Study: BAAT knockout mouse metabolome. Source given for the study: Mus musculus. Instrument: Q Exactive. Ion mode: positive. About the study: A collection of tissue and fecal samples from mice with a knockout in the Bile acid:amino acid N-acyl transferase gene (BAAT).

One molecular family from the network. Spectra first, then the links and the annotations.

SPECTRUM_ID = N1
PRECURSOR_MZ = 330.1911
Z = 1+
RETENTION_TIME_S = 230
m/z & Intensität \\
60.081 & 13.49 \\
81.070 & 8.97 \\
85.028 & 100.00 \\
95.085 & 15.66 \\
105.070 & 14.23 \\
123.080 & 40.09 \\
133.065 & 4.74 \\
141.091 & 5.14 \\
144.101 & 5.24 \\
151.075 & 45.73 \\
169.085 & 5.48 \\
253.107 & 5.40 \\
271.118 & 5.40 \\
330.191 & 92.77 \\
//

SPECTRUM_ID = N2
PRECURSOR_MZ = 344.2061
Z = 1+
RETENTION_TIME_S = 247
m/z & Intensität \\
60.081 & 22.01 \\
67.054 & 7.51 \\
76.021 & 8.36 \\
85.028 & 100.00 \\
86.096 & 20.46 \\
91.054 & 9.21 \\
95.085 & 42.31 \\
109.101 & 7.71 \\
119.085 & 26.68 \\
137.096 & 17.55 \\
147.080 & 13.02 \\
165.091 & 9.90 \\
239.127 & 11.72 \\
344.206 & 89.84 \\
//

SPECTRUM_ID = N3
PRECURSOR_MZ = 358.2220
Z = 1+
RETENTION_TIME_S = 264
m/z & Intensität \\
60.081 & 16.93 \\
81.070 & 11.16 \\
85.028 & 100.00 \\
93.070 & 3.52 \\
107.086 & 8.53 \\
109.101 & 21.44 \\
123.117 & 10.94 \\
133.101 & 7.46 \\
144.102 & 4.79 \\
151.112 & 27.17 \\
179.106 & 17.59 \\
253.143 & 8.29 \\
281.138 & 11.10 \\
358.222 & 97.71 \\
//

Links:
N3 = N1 +C2H4 (28.031)
N3 = N2 +CH2 (14.016)

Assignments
N3: Fragment formulas: 151.112 C10H15O+, 85.028 C4H5O2+. CAR 11:2;O2, C18H31NO6, [M+H]+; acylcarnitine by its class-specific fragments.
N1: Fragments are those of a acylcarnitine. Mass fits CAR 9:2;O2, C16H27NO6, as [M+H]+.
N2: Fragments are those of a acylcarnitine. Mass fits CAR 10:2;O2, C17H29NO6, as [M+H]+.
